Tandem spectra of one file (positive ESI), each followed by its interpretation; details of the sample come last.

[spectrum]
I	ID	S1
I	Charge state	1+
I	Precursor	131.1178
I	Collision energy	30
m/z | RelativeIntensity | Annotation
86.0970 | 100 | C5H12N+
84.0814 | 17 | C5H10N+
84.0450 | 13 | 
114.0916 | 12 | C6H12NO+
72.0815 | 8 | C4H10N+
88.0762 | 4 | C4H10NO+
69.0706 | 3 | 
131.1179 | 3 | precursor
70.0659 | 3 | 
Call: The ion is C6H15N2O+. Class: Carboxylic acids and derivatives. Confidence 1.00. Elutes at 977 s.

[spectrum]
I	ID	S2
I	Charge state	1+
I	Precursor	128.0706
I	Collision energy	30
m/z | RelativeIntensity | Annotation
82.0657 | 100 | C5H8N+
128.0706 | 81 | precursor
84.0813 | 18 | C5H10N+
112.1123 | 9 | 
100.0760 | 7 | C5H10NO+
83.0690 | 6 | 
55.0551 | 6 | C4H7+
84.0449 | 4 | C4H6NO+
110.0603 | 3 | 
Call: The ion is C6H10NO2+. Confidence 1.00. Elutes at 988 s.
Ranked candidates: O=C(O)C1=NCCCC1 as [M+H]+ (0.15); Isoguvacine, O=C(O)C1=CCNCC1 as [M+H]+ (0.07); O=C(O)C1CCC(O)CN1 as [M+H-H2O]+ (0.04); 4-Methylene-proline, C=C1CNC(C(=O)O)C1 as [M+H]+ (0.04); not listed (0.70)

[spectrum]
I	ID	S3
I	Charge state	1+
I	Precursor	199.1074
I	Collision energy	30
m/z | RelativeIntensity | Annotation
199.1075 | 100 | precursor
109.0763 | 52 | C6H9N2+
123.0805 | 7 | C8H11O+
84.0813 | 6 | C5H10N+
129.1023 | 6 | C6H13N2O+
181.0971 | 5 | C9H13N2O2+
72.0815 | 5 | C4H10N+
110.0796 | 3 | 
70.0659 | 2 | C4H8N+
154.1589 | 2 | 
197.1284 | 2 | 
74.0970 | 2 | 
181.1221 | 1 | 
69.0706 | 1 | 
Call: The ion is C9H15N2O3+. Confidence 0.99. Elutes at 988 s.

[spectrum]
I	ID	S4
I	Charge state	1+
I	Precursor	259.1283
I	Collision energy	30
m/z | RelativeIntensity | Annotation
259.1284 | 100 | precursor
123.0554 | 44 | C6H7N2O+
169.0970 | 16 | C8H13N2O2+
199.1075 | 15 | C9H15N2O3+
223.1438 | 6 | 
84.0813 | 6 | C5H10N+
257.1969 | 4 | 
129.1022 | 4 | C6H13N2O+
214.1304 | 4 | 
173.1559 | 4 | 
70.0659 | 3 | C4H8N+
124.0587 | 3 | 
72.0814 | 3 | C4H10N+
139.0864 | 3 | C7H11N2O+
Call: Formula C11H18N2O5 ([M+H]+), rings plus double bonds: 4. No structure assigned. Elutes at 986 s.

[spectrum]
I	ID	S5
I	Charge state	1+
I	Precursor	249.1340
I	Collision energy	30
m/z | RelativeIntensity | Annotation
249.1341 | 100 | precursor
110.0715 | 16 | C5H8N3+
221.1394 | 12 | 
241.9867 | 11 | 
176.1181 | 9 | C10H14N3+
84.0814 | 7 | C5H10N+
166.0607 | 6 | C7H8N3O2+
72.0814 | 5 | C4H10N+
232.1081 | 4 | C12H14N3O2+
204.1129 | 2 | C11H14N3O+
83.0608 | 2 | C4H7N2+
70.0657 | 2 | C4H8N+
98.0716 | 2 | C4H8N3+
86.0968 | 2 | C5H12N+
Call: C12H17N4O2+; most likely C12H16N4O2 as [M+H]+. No structure assigned. Confidence 0.94. Elutes at 972 s.
Ranked candidates for C12H16N4O2 [M+H]+: Histidylproline diketopiperazine, O=C1NC(Cc2cnc[nH]2)C(=O)N2CCCCC12 (0.47); not listed (0.53)

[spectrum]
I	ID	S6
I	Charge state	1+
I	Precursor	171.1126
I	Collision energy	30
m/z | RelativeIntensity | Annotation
171.1126 | 100 | precursor
109.0651 | 24 | C7H9O+
125.1074 | 16 | C7H13N2+
72.0815 | 13 | C4H10N+
169.0961 | 12 | 
100.1125 | 12 | C6H14N+
123.0805 | 8 | 
125.0962 | 7 | 
111.0807 | 6 | C7H11O+
89.0714 | 6 | C3H9N2O+
126.0915 | 6 | C7H12NO+
81.0705 | 5 | C6H9+
70.0659 | 5 | C4H8N+
99.0920 | 5 | C5H11N2+
Call: The ion is C8H15N2O2+. Confidence 0.99. Elutes at 987 s.

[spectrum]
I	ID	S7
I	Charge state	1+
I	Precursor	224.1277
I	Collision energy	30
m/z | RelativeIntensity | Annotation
224.1279 | 100 | precursor
165.0546 | 42 | C9H9O3+
58.0660 | 17 | C3H8N+
93.0703 | 14 | C7H9+
121.0649 | 13 | C8H9O+
84.0813 | 9 | C5H10N+
60.0816 | 8 | C3H10N+
70.0658 | 5 | C4H8N+
86.0970 | 4 | C5H12N+
166.0579 | 3 | 
79.0547 | 3 | C6H7+
123.0805 | 3 | C8H11O+
149.0232 | 2 | 
222.1131 | 1 | 
Call: The ion is C12H18NO3+. Confidence 0.99. Elutes at 990 s.

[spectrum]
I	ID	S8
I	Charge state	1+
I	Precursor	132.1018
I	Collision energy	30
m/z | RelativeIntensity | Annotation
86.0969 | 100 | C5H12N+
72.0815 | 14 | C4H10N+
55.0551 | 14 | C4H7+
114.0915 | 12 | C6H12NO+
125.0710 | 10 | 
116.0982 | 9 | 
110.0714 | 8 | 
84.0449 | 6 | C4H6NO+
88.0762 | 6 | C4H10NO+
87.1003 | 5 | 
132.1018 | 5 | precursor
84.0813 | 4 | C5H10N+
69.0706 | 4 | C5H9+
83.0428 | 3 | 
Call: C6H14NO2+; most likely C6H13NO2 as [M+H]+. No structure assigned. Confidence 0.97. Elutes at 974 s.
Ranked candidates for C6H13NO2 [M+H]+: Leucine, CC(C)CC(N)C(=O)O (0.29); Isoleucine, CCC(C)C(N)C(=O)O (0.10); not listed (0.61)

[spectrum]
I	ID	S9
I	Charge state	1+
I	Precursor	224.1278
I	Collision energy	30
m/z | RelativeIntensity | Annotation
224.1278 | 100 | precursor
165.0545 | 42 | C9H9O3+
121.0649 | 15 | C8H9O+
58.0660 | 14 | C3H8N+
93.0703 | 12 | C7H9+
84.0813 | 9 | C5H10N+
60.0816 | 8 | C3H10N+
70.0658 | 4 | C4H8N+
166.0579 | 4 | 
178.0610 | 3 | 
72.0815 | 3 | C4H10N+
79.0547 | 3 | C6H7+
119.0493 | 3 | C8H7O+
123.0804 | 3 | C8H11O+
Call: The ion is C12H18NO3+. Confidence 0.99. Elutes at 979 s.

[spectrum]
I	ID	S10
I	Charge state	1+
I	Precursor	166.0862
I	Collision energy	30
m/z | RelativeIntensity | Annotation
120.0809 | 100 | C8H10N+ phenylalanine immonium
166.0863 | 13 | precursor
121.0843 | 10 | 
125.1074 | 8 | 
123.0555 | 5 | 
149.0596 | 4 | C9H9O2+
137.0963 | 4 | 
119.0857 | 4 | 
147.0803 | 3 | 
107.0858 | 3 | 
131.0491 | 3 | 
124.0871 | 3 | 
95.0496 | 3 | 
137.0597 | 2 | 
Call: Best structure, with high confidence: Phenylalanine, NC(Cc1ccccc1)C(=O)O (C9H11NO2, [M+H]+). Confidence 0.90. Elutes at 992 s.
Ranked candidates for C9H11NO2 [M+H]+: Phenylalanine, NC(Cc1ccccc1)C(=O)O (0.90); not listed (0.10)

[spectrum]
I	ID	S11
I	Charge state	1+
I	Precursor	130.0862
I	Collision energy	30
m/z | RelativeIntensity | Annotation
84.0813 | 100 | C5H10N+
84.0449 | 97 | C4H6NO+
114.0915 | 76 | 
130.0862 | 67 | precursor
72.0815 | 39 | C4H10N+
86.0969 | 38 | C5H12N+
82.0657 | 29 | C5H8N+
112.1123 | 22 | 
128.0706 | 18 | 
70.0658 | 17 | C4H8N+
112.0759 | 13 | C6H10NO+
72.0451 | 10 | C3H6NO+
74.0244 | 10 | C2H4NO2+
100.0760 | 10 | C5H10NO+
Call: The ion is C6H12NO2+. Confidence 1.00. Elutes at 976 s.

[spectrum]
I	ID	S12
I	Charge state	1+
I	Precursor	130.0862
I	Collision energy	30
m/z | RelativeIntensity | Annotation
84.0813 | 100 | C5H10N+
130.0862 | 63 | precursor
82.0657 | 30 | C5H8N+
128.0706 | 22 | 
84.0449 | 21 | C4H6NO+
114.0915 | 14 | 
72.0815 | 10 | C4H10N+
86.0969 | 9 | C5H12N+
85.0846 | 5 | 
112.1123 | 5 | 
83.0690 | 4 | 
112.0759 | 3 | 
55.0551 | 2 | 
72.0451 | 2 | 
Call: The ion is C6H12NO2+. Class: Carboxylic acids and derivatives. Confidence 1.00. Elutes at 987 s.

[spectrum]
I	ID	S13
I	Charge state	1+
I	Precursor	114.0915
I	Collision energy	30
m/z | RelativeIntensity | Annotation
72.0815 | 100 | C4H10N+
70.0659 | 64 | C4H8N+
114.0915 | 50 | precursor
96.0812 | 41 | C6H10N+
95.0608 | 39 | 
112.0872 | 16 | 
98.0968 | 13 | 
55.0551 | 12 | C4H7+
58.0660 | 9 | C3H8N+
68.0502 | 6 | C4H6N+
69.0706 | 5 | C5H9+
97.0652 | 5 | C6H9O+
74.0971 | 5 | 
56.0504 | 4 | 
Call: The ion is C6H12NO+. Confidence 1.00. Elutes at 980 s.

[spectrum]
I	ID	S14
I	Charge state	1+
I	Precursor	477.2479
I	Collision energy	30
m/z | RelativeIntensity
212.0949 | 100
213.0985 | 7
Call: Unassigned. Elutes at 981 s.

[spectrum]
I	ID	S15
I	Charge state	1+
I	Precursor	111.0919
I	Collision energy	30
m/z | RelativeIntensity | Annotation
95.0608 | 100 | C5H7N2+
111.0919 | 77 | precursor
70.0659 | 13 | C4H8N+
83.0609 | 13 | C4H7N2+
97.0764 | 4 | C5H9N2+
81.0705 | 4 | 
93.0704 | 3 | 
93.0452 | 3 | 
84.0813 | 3 | 
55.0551 | 3 | 
68.0502 | 2 | 
109.0652 | 2 | 
82.0657 | 2 | 
Call: The ion is C6H11N2+. Confidence 1.00. Elutes at 989 s.

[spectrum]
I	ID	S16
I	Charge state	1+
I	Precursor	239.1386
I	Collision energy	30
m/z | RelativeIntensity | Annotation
193.1334 | 100 | C11H17N2O+
239.1386 | 70 | precursor
221.1283 | 20 | C12H17N2O2+
56.0503 | 13 | C3H6N+
194.1369 | 13 | 
84.0813 | 12 | C5H10N+
212.1277 | 11 | C11H18NO3+
176.1070 | 7 | C11H14NO+
181.0968 | 6 | C9H13N2O2+
123.0805 | 6 | C8H11O+
70.0658 | 5 | C4H8N+
72.0814 | 4 | C4H10N+
171.1124 | 4 | C8H15N2O2+
165.1384 | 4 | 
Call: The ion is C12H19N2O3+. Confidence 0.98. Elutes at 974 s.

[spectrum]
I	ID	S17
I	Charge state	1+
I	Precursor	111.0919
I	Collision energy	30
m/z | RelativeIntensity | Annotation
95.0608 | 100 | C5H7N2+
111.0919 | 68 | precursor
70.0659 | 12 | C4H8N+
83.0609 | 11 | C4H7N2+
97.0764 | 4 | C5H9N2+
81.0705 | 3 | 
93.0703 | 2 | 
109.0763 | 2 | 
Call: The ion is C6H11N2+. Confidence 1.00. Elutes at 975 s.

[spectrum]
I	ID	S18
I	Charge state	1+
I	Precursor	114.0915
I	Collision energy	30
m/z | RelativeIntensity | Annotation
72.0815 | 100 | C4H10N+
114.0915 | 71 | precursor
70.0659 | 66 | C4H8N+
96.0812 | 44 | C6H10N+
95.0608 | 44 | 
112.0871 | 18 | 
98.0968 | 12 | 
55.0551 | 12 | C4H7+
58.0660 | 11 | C3H8N+
68.0502 | 9 | C4H6N+
97.0652 | 7 | C6H9O+
69.0706 | 7 | C5H9+
112.0759 | 6 | 
74.0971 | 5 | 
Call: The ion is C6H12NO+. Confidence 1.00. Elutes at 991 s.

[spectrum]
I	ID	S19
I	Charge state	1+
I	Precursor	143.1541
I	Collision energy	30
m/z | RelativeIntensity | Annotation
100.1124 | 100 | C6H14N+
72.0815 | 57 | C4H10N+
143.1542 | 13 | precursor
120.0237 | 12 | 
85.0653 | 9 | 
98.0604 | 8 | 
98.0968 | 8 | C6H12N+
70.0658 | 8 | C4H8N+
101.1158 | 7 | 
123.0554 | 6 | 
86.0969 | 6 | C5H12N+
55.0551 | 4 | 
97.0764 | 4 | 
126.0549 | 4 | 
Call: The ion is C8H19N2+. Confidence 0.99. Elutes at 988 s.

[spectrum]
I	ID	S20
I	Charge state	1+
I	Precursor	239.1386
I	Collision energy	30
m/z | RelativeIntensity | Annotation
193.1334 | 100 | C11H17N2O+
239.1387 | 77 | precursor
221.1281 | 23 | C12H17N2O2+
84.0813 | 16 | C5H10N+
212.1279 | 16 | C11H18NO3+
194.1366 | 10 | 
56.0504 | 9 | C3H6N+
181.0969 | 6 | C9H13N2O2+
165.1384 | 6 | C10H17N2+
222.1321 | 5 | 
171.1124 | 5 | C8H15N2O2+
176.1067 | 5 | C11H14NO+
84.0449 | 4 | C4H6NO+
72.0814 | 4 | C4H10N+
Call: The ion is C12H19N2O3+. Confidence 0.98. Elutes at 985 s.

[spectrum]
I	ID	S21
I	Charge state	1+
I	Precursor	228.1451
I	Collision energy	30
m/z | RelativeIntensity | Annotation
228.1453 | 100 | precursor
169.0970 | 80 | C8H13N2O2+
211.1187 | 17 | C9H15N4O2+
139.0865 | 11 | C7H11N2O+
141.1021 | 7 | C7H13N2O+
170.1003 | 7 | 
168.1130 | 5 | C8H14N3O+
99.0921 | 5 | C5H11N2+
60.0565 | 4 | 
129.1387 | 4 | C7H17N2+
186.1235 | 3 | 
112.1123 | 2 | 
212.1224 | 2 | 
Call: C9H18N5O2+; most likely C9H17N5O2 as [M+H]+. No structure assigned. Confidence 0.98. Elutes at 977 s.

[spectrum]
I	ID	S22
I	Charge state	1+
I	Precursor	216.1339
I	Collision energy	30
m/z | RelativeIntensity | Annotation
199.1074 | 100 | C9H15N2O3+
216.1339 | 56 | precursor
141.0003 | 31 | 
158.0269 | 18 | 
200.1109 | 10 | 
143.0450 | 7 | C5H7N2O3+
169.0970 | 7 | C8H13N2O2+
171.1126 | 7 | C8H15N2O2+
181.0969 | 6 | C9H13N2O2+
95.0495 | 6 | C6H7O+
115.0503 | 6 | C4H7N2O2+
84.0813 | 6 | C5H10N+
142.0039 | 6 | 
214.0904 | 5 | 
Call: The ion is C9H18N3O3+. Confidence 0.93. Elutes at 973 s.

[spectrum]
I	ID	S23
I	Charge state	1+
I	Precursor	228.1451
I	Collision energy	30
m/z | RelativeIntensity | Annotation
228.1452 | 100 | precursor
169.0970 | 82 | C8H13N2O2+
211.1186 | 18 | C9H15N4O2+
170.1003 | 7 | 
141.1021 | 7 | C7H13N2O+
168.1130 | 6 | C8H14N3O+
60.0565 | 4 | 
186.1235 | 3 | 
139.0863 | 2 | 
99.0920 | 2 | 
Call: C9H18N5O2+; most likely C9H17N5O2 as [M+H]+. No structure assigned. Confidence 0.98. Elutes at 989 s.

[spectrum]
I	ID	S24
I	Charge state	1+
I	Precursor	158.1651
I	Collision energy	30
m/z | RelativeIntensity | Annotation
72.0815 | 100 | C4H10N+
141.0003 | 94 | 
113.1075 | 75 | C6H13N2+
95.0496 | 58 | 
89.1078 | 58 | C4H13N2+
53.0395 | 54 | C4H5+
105.0450 | 41 | 
70.0659 | 39 | C4H8N+
84.0813 | 35 | C5H10N+
85.0766 | 27 | C4H9N2+
98.0968 | 20 | C6H12N+
115.1232 | 16 | C6H15N2+
156.1495 | 15 | 
116.1072 | 15 | 
Call: The ion is C8H20N3+. Confidence 0.92. Elutes at 978 s.

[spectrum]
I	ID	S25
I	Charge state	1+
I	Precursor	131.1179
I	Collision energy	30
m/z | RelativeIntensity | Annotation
86.0970 | 100 | C5H12N+
84.0814 | 36 | C5H10N+
84.0450 | 13 | 
114.0916 | 11 | C6H12NO+
72.0815 | 9 | C4H10N+
88.0762 | 6 | C4H10NO+
69.0706 | 4 | 
85.0847 | 2 | 
129.1387 | 2 | 
70.0659 | 2 | 
Call: The ion is C6H15N2O+. Confidence 1.00. Elutes at 994 s.

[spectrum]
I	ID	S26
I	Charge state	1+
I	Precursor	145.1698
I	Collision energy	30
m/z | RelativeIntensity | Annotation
72.0815 | 100 | C4H10N+
84.0813 | 48 | 
130.0862 | 35 | 
100.1124 | 30 | C6H14N+
112.1123 | 24 | 
129.1386 | 22 | C7H17N2+
75.0923 | 11 | C3H11N2+
58.0660 | 8 | C3H8N+
100.0219 | 4 | 
145.1698 | 3 | precursor
101.1157 | 3 | 
129.1022 | 2 | 
125.0710 | 2 | 
Call: The ion is C8H21N2+. Confidence 1.00. Elutes at 987 s.

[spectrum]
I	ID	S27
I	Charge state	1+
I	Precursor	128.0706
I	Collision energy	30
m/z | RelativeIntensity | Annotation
82.0657 | 100 | C5H8N+
128.0706 | 69 | precursor
84.0813 | 48 | C5H10N+
112.1123 | 33 | 
100.0761 | 28 | C5H10NO+
84.0449 | 26 | C4H6NO+
110.0603 | 12 | C6H8NO+
55.0551 | 11 | C4H7+
83.0861 | 8 | 
81.0705 | 7 | 
109.0651 | 7 | 
72.0815 | 6 | C4H10N+
109.0763 | 6 | 
69.0706 | 5 | C5H9+
Call: The ion is C6H10NO2+. Confidence 0.97. Elutes at 976 s.

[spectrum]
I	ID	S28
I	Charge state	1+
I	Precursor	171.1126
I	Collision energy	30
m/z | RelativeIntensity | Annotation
171.1126 | 100 | precursor
109.0650 | 22 | C7H9O+
125.1073 | 17 | C7H13N2+
72.0815 | 13 | C4H10N+
100.1124 | 10 | C6H14N+
89.0714 | 8 | C3H9N2O+
111.0807 | 7 | C7H11O+
169.0969 | 6 | 
123.0805 | 6 | 
125.0962 | 6 | 
81.0704 | 5 | C6H9+
154.0861 | 5 | C8H12NO2+
99.0920 | 4 | C5H11N2+
111.0442 | 4 | C6H7O2+
Call: The ion is C8H15N2O2+. Confidence 0.99. Elutes at 973 s.

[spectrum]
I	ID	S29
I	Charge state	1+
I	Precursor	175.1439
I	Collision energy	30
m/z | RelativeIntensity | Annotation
72.0815 | 100 | C4H10N+
158.1174 | 40 | C8H16NO2+
140.1068 | 17 | C8H14NO+
175.1439 | 14 | precursor
100.1124 | 12 | C6H14N+
157.1334 | 11 | C8H17N2O+
159.1207 | 5 | 
73.0848 | 4 | 
116.0708 | 3 | 
87.0445 | 3 | 
128.1434 | 3 | 
173.2009 | 2 | 
86.0970 | 2 | 
70.0658 | 2 | 
Call: C8H19N2O2+; most likely C8H18N2O2 as [M+H]+. No structure assigned. Confidence 0.98. Elutes at 976 s.
Ranked candidates for C8H18N2O2 [M+H]+: 4-(4-aminobutylamino)butanoic acid, NCCCCNCCCC(=O)O (in silico) (0.10); CC(O)CC(=O)NCCCCN (in silico) (0.03); not listed (0.87)

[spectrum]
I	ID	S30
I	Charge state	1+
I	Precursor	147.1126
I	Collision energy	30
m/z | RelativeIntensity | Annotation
72.0815 | 100 | C4H10N+
84.0813 | 33 | C5H10N+
130.0862 | 24 | C6H12NO2+
112.1123 | 18 | 
129.1386 | 17 | 
100.1124 | 10 | 
131.1452 | 8 | 
75.0923 | 8 | C3H11N2+
114.1189 | 7 | 
58.0660 | 5 | C3H8N+
73.0848 | 4 | 
147.1125 | 3 | precursor
100.0219 | 3 | 
77.0990 | 3 | 
Call: The ion is C6H15N2O2+. Confidence 1.00. Elutes at 975 s.

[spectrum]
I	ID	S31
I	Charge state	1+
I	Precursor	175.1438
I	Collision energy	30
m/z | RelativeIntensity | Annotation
72.0815 | 100 | C4H10N+
100.1124 | 49 | C6H14N+
158.1174 | 31 | C8H16NO2+
84.0813 | 16 | C5H10N+
116.0707 | 15 | C5H10NO2+
175.1438 | 14 | precursor
173.2010 | 10 | 
128.1433 | 10 | 
86.0969 | 10 | C5H12N+
130.0863 | 9 | C6H12NO2+
157.1332 | 9 | C8H17N2O+
140.1068 | 9 | C8H14NO+
70.0658 | 8 | C4H8N+
60.0565 | 8 | 
Call: C8H19N2O2+; most likely C8H18N2O2 as [M+H]+. No structure assigned. Confidence 0.92. Elutes at 989 s.
Ranked candidates for C8H18N2O2 [M+H]+: 4-(4-aminobutylamino)butanoic acid, NCCCCNCCCC(=O)O (in silico) (0.10); CC(O)CC(=O)NCCCCN (in silico) (0.03); not listed (0.87)

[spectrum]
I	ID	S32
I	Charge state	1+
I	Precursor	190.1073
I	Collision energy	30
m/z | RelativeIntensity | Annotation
116.0707 | 100 | C5H10NO2+
190.1072 | 32 | precursor
146.0269 | 21 | 
74.0719 | 16 | 
98.0605 | 16 | C5H8NO+
72.0815 | 14 | C4H10N+
70.0658 | 11 | C4H8N+
130.0862 | 10 | C6H12NO2+
84.0813 | 8 | C5H10N+
117.0741 | 3 | 
100.0761 | 3 | 
172.1083 | 3 | 
88.0398 | 3 | 
171.1492 | 3 | 
Call: The ion is C8H16NO4+. Class: Carboxylic acids and derivatives. Confidence 1.00. Elutes at 974 s.

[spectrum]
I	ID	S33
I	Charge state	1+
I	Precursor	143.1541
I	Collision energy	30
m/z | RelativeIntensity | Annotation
100.1124 | 100 | C6H14N+
72.0815 | 62 | C4H10N+
120.0237 | 11 | 
143.1542 | 9 | precursor
85.0653 | 9 | 
98.0968 | 9 | C6H12N+
123.0553 | 8 | 
101.1157 | 6 | 
70.0659 | 6 | C4H8N+
98.0604 | 6 | 
86.0969 | 5 | C5H12N+
55.0551 | 4 | C4H7+
58.0660 | 3 | 
60.0452 | 3 | 
Call: The ion is C8H19N2+. Confidence 0.99. Elutes at 975 s.

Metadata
Organism: Mus musculus gut microbiota
MS platform: Thermo Q Exactive Orbitrap
Dose: 4 g/L
Material: culture medium of fecal microbiota
Treatment: 13C-cellulose
Method: HILIC positive mode
Time: 24 h
Sample: matrix: Media
Dataset: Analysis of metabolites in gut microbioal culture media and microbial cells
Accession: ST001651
